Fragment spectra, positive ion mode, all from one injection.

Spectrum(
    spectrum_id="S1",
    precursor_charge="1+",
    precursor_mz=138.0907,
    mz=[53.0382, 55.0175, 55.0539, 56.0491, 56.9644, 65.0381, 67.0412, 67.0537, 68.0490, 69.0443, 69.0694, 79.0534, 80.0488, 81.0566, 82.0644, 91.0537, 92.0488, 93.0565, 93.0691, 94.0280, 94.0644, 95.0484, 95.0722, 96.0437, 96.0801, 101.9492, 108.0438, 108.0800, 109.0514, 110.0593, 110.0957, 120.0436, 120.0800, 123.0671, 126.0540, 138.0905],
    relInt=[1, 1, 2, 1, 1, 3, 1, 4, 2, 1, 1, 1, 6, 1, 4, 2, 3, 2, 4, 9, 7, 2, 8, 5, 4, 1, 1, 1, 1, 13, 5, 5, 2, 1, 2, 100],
    assignment=["C4H5+ (loss of C4H7NO)", "C3H3O+ (loss of C5H9N)", "C4H7+ (loss of C4H5NO)", "C3H6N+ (loss of C5H6O)", "", "C5H5+ (loss of C3H7NO)", "", "C5H7+ (loss of C3H5NO)", "C4H6N+ (loss of C4H6O)", "", "C5H9+ (loss of C3H3NO)", "C6H7+ (loss of C2H5NO)", "C5H6N+ (loss of C3H6O)", "", "C5H8N+ (loss of C3H4O)", "C7H7+ (loss of CH5NO)", "C6H6N+ (loss of C2H6O)", "C6H7N+•", "C7H9+ (loss of CH3NO)", "C5H4NO+ (loss of C3H8)", "C6H8N+ (loss of C2H4O)", "C6H7O+ (loss of C2H5N)", "", "C5H6NO+ (loss of C3H6)", "C6H10N+ (loss of C2H2O)", "", "C6H6NO+ (loss of C2H6)", "C7H10N+ (loss of CH2O)", "", "C6H8NO+ (loss of C2H4)", "C7H12N+ (loss of CO)", "", "C8H10N+ (loss of H2O)", "C7H9NO+•", "", "C8H12NO+ (precursor)"]
)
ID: Ion formula C8H12NO+; adduct and structure open. (p = 0.95). It comes off at 5.1 min.

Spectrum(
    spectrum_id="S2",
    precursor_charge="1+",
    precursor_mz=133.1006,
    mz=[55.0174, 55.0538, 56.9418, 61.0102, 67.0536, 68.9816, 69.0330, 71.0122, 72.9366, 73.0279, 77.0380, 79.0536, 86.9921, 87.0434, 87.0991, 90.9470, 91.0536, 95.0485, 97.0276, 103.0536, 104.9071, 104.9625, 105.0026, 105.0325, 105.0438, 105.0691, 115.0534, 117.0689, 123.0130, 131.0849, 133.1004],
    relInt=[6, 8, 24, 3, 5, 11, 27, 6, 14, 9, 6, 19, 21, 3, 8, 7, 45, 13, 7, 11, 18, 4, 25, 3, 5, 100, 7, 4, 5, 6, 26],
    assignment=["", "C4H7+ (loss of C6H6)", "", "", "C5H7+ (loss of C5H6)", "", "", "", "", "", "C6H5+ (loss of C4H8)", "C6H7+ (loss of C4H6)", "", "", "", "", "C7H7+ (loss of C3H6)", "", "", "C8H7+ (loss of C2H6)", "", "", "", "", "", "C8H9+ (loss of C2H4)", "", "C9H9+ (loss of CH4)", "", "", "C10H13+ (precursor)"]
)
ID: Ion formula C10H13+; adduct and structure open. May be an in-source fragment. (p = 1.00). It comes off at 0.9 min.

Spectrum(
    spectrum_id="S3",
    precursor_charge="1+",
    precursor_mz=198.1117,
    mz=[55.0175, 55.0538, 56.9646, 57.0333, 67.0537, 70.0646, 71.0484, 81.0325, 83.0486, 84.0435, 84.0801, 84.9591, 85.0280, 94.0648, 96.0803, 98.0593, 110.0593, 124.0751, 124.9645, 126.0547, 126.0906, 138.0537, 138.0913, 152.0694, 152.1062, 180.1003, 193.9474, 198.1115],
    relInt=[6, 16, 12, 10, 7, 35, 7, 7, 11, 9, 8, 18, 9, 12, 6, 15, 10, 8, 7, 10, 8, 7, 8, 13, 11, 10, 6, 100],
    assignment=["C3H3O+ (loss of C7H13NO2)", "C4H7+ (loss of C6H9NO3)", "", "C3H5O+ (loss of C7H11NO2)", "C5H7+ (loss of C5H9NO3)", "C4H8N+ (loss of C6H8O3)", "C4H7O+ (loss of C6H9NO2)", "C5H5O+ (loss of C5H11NO2)", "C5H7O+ (loss of C5H9NO2)", "C4H6NO+ (loss of C6H10O2)", "C5H10N+ (loss of C5H6O3)", "", "C4H5O2+ (loss of C6H11NO)", "C6H8N+ (loss of C4H8O3)", "C6H10N+ (loss of C4H6O3)", "C5H8NO+ (loss of C5H8O2)", "C6H8NO+ (loss of C4H8O2)", "C7H10NO+ (loss of C3H6O2)", "", "C6H8NO2+ (loss of C4H8O)", "C7H12NO+ (loss of C3H4O2)", "C7H8NO2+ (loss of C3H8O)", "C8H12NO+ (loss of C2H4O2)", "C8H10NO2+ (loss of C2H6O)", "C9H14NO+ (loss of CH2O2)", "C10H14NO2+ (loss of H2O)", "", "C10H16NO3+ (precursor)"]
)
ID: Ion formula C10H16NO3+; adduct and structure open. (p = 1.00). It comes off at 2.2 min.

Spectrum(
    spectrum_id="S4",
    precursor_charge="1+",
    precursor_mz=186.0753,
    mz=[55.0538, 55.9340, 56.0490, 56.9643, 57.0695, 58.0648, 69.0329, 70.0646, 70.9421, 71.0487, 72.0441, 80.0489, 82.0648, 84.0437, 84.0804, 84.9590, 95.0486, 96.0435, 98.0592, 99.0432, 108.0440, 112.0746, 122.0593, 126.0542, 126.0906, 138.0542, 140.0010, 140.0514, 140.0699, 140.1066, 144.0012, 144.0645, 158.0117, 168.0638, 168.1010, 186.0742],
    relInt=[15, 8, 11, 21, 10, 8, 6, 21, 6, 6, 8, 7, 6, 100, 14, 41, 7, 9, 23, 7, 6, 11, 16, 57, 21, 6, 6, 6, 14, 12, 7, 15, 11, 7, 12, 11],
    assignment=["C4H7+ (loss of C4H5NO4)", "", "C3H6N+ (loss of C5H6O4)", "", "C4H9+ (loss of C4H3NO4)", "C3H8N+ (loss of C5H4O4)", "C4H5O+ (loss of C4H7NO3)", "C4H8N+ (loss of C4H4O4)", "", "C4H7O+ (loss of C4H5NO3)", "C3H6NO+ (loss of C5H6O3)", "C5H6N+ (loss of C3H6O4)", "C5H8N+ (loss of C3H4O4)", "C4H6NO+ (loss of C4H6O3)", "C5H10N+ (loss of C3H2O4)", "", "C6H7O+ (loss of C2H5NO3)", "C5H6NO+ (loss of C3H6O3)", "C5H8NO+ (loss of C3H4O3)", "C5H7O2+ (loss of C3H5NO2)", "C6H6NO+ (loss of C2H6O3)", "C6H10NO+ (loss of C2H2O3)", "C7H8NO+ (loss of CH2O2 + H2O)", "C6H8NO2+ (loss of C2H4O2)", "", "C7H8NO2+ (loss of CH4O2)", "", "", "C7H10NO2+ (loss of CH2O2)", "", "", "C6H10NO3+ (loss of C2H2O)", "", "C8H10NO3+ (loss of H2O)", "", "C8H12NO4+ (precursor)"]
)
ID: Ion formula C8H12NO4+; adduct and structure open. (p = 1.00). It comes off at 1.6 min.

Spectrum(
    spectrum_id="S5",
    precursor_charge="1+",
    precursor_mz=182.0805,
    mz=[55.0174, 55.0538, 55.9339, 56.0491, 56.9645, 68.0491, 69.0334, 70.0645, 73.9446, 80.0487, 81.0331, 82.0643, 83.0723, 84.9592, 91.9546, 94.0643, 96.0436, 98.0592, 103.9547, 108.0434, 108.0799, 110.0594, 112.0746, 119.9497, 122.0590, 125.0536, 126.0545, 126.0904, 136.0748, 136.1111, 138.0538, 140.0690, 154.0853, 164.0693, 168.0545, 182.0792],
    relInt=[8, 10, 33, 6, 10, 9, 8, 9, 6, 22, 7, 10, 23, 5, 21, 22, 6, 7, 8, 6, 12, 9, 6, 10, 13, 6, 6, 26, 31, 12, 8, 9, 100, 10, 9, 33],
    assignment=["C3H3O+ (loss of C6H9NO2)", "C4H7+ (loss of C5H5NO3)", "", "C3H6N+ (loss of C6H6O3)", "", "C4H6N+ (loss of C5H6O3)", "C4H5O+ (loss of C5H7NO2)", "C4H8N+ (loss of C5H4O3)", "", "C5H6N+ (loss of C4H6O3)", "C5H5O+ (loss of C4H7NO2)", "C5H8N+ (loss of C4H4O3)", "", "", "", "C6H8N+ (loss of C3H4O3)", "C5H6NO+ (loss of C4H6O2)", "C5H8NO+ (loss of C4H4O2)", "", "C6H6NO+ (loss of C3H6O2)", "C7H10N+ (loss of C2H2O3)", "C6H8NO+ (loss of C3H4O2)", "C6H10NO+ (loss of C3H2O2)", "", "C7H8NO+ (loss of C2H4O2)", "", "C6H8NO2+ (loss of C3H4O)", "C7H12NO+ (loss of C2O2)", "C8H10NO+ (loss of CH2O2)", "", "C7H8NO2+ (loss of C2H4O)", "C7H10NO2+ (loss of C2H2O)", "C8H12NO2+ (loss of CO)", "C9H10NO2+ (loss of H2O)", "", "C9H12NO3+ (precursor)"]
)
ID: Ion formula C9H12NO3+; adduct and structure open. (p = 0.98). It comes off at 2.6 min.

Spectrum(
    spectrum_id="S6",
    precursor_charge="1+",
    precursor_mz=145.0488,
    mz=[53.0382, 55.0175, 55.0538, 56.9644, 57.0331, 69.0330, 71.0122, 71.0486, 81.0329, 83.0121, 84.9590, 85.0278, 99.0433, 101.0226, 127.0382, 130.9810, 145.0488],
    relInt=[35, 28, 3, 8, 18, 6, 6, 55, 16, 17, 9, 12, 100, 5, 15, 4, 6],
    assignment=["C4H5+ (loss of C2H4O4)", "C3H3O+ (loss of C3H6O3)", "C4H7+ (loss of C2H2O4)", "", "C3H5O+ (loss of C3H4O3)", "C4H5O+ (loss of C2H4O3)", "C3H3O2+ (loss of C3H6O2)", "C4H7O+ (loss of C2H2O3)", "C5H5O+ (loss of CH2O2 + H2O)", "", "", "C4H5O2+ (loss of C2H4O2)", "C5H7O2+ (loss of CH2O2)", "C4H5O3+ (loss of C2H4O)", "C6H7O3+ (loss of H2O)", "", "C6H9O4+ (precursor)"]
)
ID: Level 3: related to the [M+H-H2O]+ ion of Monomethyl glutaric acid, COC(=O)CCCC(=O)O, with +O (+15.9949 Da). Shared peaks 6, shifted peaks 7. Ion formula C6H9O4+. The link is tentative. It comes off at 3.9 min.

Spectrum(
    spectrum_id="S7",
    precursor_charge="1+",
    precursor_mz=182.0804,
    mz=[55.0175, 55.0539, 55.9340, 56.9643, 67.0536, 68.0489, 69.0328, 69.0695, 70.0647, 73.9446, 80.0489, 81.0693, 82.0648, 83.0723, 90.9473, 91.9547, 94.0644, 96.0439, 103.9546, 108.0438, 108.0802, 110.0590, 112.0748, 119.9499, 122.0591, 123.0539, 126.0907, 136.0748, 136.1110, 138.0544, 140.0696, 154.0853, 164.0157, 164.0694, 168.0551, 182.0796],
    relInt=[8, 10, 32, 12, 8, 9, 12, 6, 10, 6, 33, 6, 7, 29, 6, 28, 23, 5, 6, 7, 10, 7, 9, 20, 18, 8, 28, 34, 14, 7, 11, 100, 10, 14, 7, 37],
    assignment=["C3H3O+ (loss of C6H9NO2)", "C4H7+ (loss of C5H5NO3)", "", "", "C5H7+ (loss of C4H5NO3)", "C4H6N+ (loss of C5H6O3)", "C4H5O+ (loss of C5H7NO2)", "C5H9+ (loss of C4H3NO3)", "C4H8N+ (loss of C5H4O3)", "", "C5H6N+ (loss of C4H6O3)", "C6H9+ (loss of C3H3NO3)", "C5H8N+ (loss of C4H4O3)", "", "", "", "C6H8N+ (loss of C3H4O3)", "C5H6NO+ (loss of C4H6O2)", "", "C6H6NO+ (loss of C3H6O2)", "C7H10N+ (loss of C2H2O3)", "C6H8NO+ (loss of C3H4O2)", "C6H10NO+ (loss of C3H2O2)", "", "C7H8NO+ (loss of C2H4O2)", "", "C7H12NO+ (loss of C2O2)", "C8H10NO+ (loss of CH2O2)", "", "C7H8NO2+ (loss of C2H4O)", "C7H10NO2+ (loss of C2H2O)", "C8H12NO2+ (loss of CO)", "", "C9H10NO2+ (loss of H2O)", "", "C9H12NO3+ (precursor)"]
)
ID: Ion formula C9H12NO3+; adduct and structure open. (p = 0.98). It comes off at 2.2 min.

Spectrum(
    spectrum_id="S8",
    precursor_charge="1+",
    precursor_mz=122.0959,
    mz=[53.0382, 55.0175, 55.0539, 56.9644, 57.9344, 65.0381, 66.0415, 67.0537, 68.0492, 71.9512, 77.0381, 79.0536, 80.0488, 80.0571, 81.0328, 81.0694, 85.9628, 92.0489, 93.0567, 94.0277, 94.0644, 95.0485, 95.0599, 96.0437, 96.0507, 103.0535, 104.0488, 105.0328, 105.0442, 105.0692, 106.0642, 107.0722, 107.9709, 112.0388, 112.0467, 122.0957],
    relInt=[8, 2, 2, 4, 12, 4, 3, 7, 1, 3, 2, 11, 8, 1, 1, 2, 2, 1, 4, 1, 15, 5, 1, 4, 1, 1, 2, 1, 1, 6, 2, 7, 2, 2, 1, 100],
    assignment=["C4H5+ (loss of C4H7N)", "", "C4H7+ (loss of C4H5N)", "", "", "C5H5+ (loss of C3H7N)", "", "C5H7+ (loss of C3H5N)", "C4H6N+ (loss of C4H6)", "", "C6H5+ (loss of C2H7N)", "C6H7+ (loss of C2H5N)", "C5H6N+ (loss of C3H6)", "", "", "C6H9+ (loss of C2H3N)", "", "C6H6N+ (loss of C2H6)", "C6H7N+•", "", "C6H8N+ (loss of C2H4)", "", "", "", "", "", "", "", "", "C8H9+ (loss of NH3)", "C7H8N+ (loss of CH4)", "C7H9N+•", "", "", "", "C8H12N+ (precursor)"]
)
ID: Ion formula C8H12N+; adduct and structure open. (p = 1.00). It comes off at 5.1 min.

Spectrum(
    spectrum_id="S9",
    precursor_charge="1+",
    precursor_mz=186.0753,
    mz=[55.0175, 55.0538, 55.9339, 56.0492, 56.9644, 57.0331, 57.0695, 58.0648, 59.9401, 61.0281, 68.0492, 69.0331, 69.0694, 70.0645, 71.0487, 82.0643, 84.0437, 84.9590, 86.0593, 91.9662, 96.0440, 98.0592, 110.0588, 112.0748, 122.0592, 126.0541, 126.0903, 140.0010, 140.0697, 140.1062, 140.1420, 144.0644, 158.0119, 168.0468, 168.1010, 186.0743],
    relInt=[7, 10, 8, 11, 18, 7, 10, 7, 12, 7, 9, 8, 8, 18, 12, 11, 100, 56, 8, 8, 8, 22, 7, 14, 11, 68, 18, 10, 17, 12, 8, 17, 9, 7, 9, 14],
    assignment=["C3H3O+ (loss of C5H9NO3)", "C4H7+ (loss of C4H5NO4)", "", "C3H6N+ (loss of C5H6O4)", "", "C3H5O+ (loss of C5H7NO3)", "C4H9+ (loss of C4H3NO4)", "C3H8N+ (loss of C5H4O4)", "", "C2H5O2+ (loss of C6H7NO2)", "C4H6N+ (loss of C4H6O4)", "C4H5O+ (loss of C4H7NO3)", "C5H9+ (loss of C3H3NO4)", "C4H8N+ (loss of C4H4O4)", "C4H7O+ (loss of C4H5NO3)", "C5H8N+ (loss of C3H4O4)", "C4H6NO+ (loss of C4H6O3)", "", "C4H8NO+ (loss of C4H4O3)", "", "C5H6NO+ (loss of C3H6O3)", "C5H8NO+ (loss of C3H4O3)", "C6H8NO+ (loss of C2H4O3)", "C6H10NO+ (loss of C2H2O3)", "C7H8NO+ (loss of CH2O2 + H2O)", "C6H8NO2+ (loss of C2H4O2)", "", "", "C7H10NO2+ (loss of CH2O2)", "", "", "C6H10NO3+ (loss of C2H2O)", "", "", "", "C8H12NO4+ (precursor)"]
)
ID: Ion formula C8H12NO4+; adduct and structure open. (p = 1.00). It comes off at 0.8 min.

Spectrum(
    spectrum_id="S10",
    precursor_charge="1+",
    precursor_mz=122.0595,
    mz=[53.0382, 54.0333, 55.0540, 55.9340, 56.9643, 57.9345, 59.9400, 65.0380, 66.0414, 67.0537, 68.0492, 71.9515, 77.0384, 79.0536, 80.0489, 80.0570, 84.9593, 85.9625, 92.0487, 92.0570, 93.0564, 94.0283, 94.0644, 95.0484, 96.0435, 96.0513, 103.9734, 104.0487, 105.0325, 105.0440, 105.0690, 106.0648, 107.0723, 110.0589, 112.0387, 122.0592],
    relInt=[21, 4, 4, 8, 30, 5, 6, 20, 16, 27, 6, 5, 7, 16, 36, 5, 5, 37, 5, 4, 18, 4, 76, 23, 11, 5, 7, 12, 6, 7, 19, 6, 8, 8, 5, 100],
    assignment=["C4H5+ (loss of C3H3NO)", "C3H4N+ (loss of C4H4O)", "C4H7+ (loss of C3HNO)", "", "", "", "", "C5H5+ (loss of C2H3NO)", "", "C5H7+ (loss of C2HNO)", "C4H6N+ (loss of C3H2O)", "", "C6H5+ (loss of CH3NO)", "C6H7+ (loss of HNCO)", "C5H6N+ (loss of C2H2O)", "", "", "", "C6H6N+ (loss of CH2O)", "", "C6H7N+•", "C5H4NO+ (loss of C2H4)", "C6H8N+ (loss of CO)", "C6H7O+ (loss of HCN)", "C5H6NO+ (loss of C2H2)", "", "", "C7H6N+ (loss of H2O)", "C7H5O+ (loss of NH3)", "", "", "", "", "", "", "C7H8NO+ (precursor)"]
)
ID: Ion formula C7H8NO+; adduct and structure open. (p = 0.98). It comes off at 1.8 min.

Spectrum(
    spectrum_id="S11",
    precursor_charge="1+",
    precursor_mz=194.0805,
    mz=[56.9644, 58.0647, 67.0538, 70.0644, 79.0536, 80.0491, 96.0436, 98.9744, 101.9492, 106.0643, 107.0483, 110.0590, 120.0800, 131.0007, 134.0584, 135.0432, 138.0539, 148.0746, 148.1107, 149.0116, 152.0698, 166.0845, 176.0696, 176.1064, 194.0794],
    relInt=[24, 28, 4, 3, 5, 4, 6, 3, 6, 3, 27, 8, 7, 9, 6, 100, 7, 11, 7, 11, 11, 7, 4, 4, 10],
    assignment=["", "C3H8N+ (loss of C7H4O3)", "", "", "C6H7+ (loss of C4H5NO3)", "C5H6N+ (loss of C5H6O3)", "C5H6NO+ (loss of C5H6O2)", "", "", "", "C7H7O+ (loss of C3H5NO2)", "C6H8NO+ (loss of C4H4O2)", "C8H10N+ (loss of C2H2O3)", "", "C8H8NO+ (loss of C2H4O2)", "C8H7O2+ (loss of C2H5NO)", "C7H8NO2+ (loss of C3H4O)", "C9H10NO+ (loss of CH2O2)", "", "", "C8H10NO2+ (loss of C2H2O)", "C9H12NO2+ (loss of CO)", "", "", "C10H12NO3+ (precursor)"]
)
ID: Ion formula C10H12NO3+; adduct and structure open. (p = 0.99). It comes off at 3.8 min.

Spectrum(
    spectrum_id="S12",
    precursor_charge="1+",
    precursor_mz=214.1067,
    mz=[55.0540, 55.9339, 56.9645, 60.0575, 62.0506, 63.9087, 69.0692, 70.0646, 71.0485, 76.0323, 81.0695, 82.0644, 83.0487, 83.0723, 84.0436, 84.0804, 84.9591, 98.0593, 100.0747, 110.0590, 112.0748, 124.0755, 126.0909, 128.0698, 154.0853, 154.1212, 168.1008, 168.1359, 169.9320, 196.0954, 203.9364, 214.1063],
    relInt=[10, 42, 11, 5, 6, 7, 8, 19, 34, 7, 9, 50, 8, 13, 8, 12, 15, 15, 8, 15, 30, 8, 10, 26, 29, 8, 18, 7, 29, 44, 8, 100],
    assignment=["C4H7+ (loss of C6H9NO4)", "", "", "", "", "", "C5H9+ (loss of C5H7NO4)", "C4H8N+ (loss of C6H8O4)", "C4H7O+ (loss of C6H9NO3)", "", "C6H9+ (loss of C4H7NO4)", "C5H8N+ (loss of C5H8O4)", "C5H7O+ (loss of C5H9NO3)", "", "C4H6NO+ (loss of C6H10O3)", "C5H10N+ (loss of C5H6O4)", "", "C5H8NO+ (loss of C5H8O3)", "C5H10NO+ (loss of C5H6O3)", "C6H8NO+ (loss of C4H8O3)", "C6H10NO+ (loss of C4H6O3)", "C7H10NO+ (loss of C3H6O3)", "C7H12NO+ (loss of C3H4O3)", "C6H10NO2+ (loss of C4H6O2)", "C8H12NO2+ (loss of C2H4O2)", "", "C9H14NO2+ (loss of CH2O2)", "", "", "C10H14NO3+ (loss of H2O)", "", "C10H16NO4+ (precursor)"]
)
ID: Ion formula C10H16NO4+; adduct and structure open. (p = 1.00). It comes off at 2.7 min.

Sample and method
Acquired on: Orbitrap Fusion Lumos
Method: C18 HSS T3, positive mode
Run type: blank
Title: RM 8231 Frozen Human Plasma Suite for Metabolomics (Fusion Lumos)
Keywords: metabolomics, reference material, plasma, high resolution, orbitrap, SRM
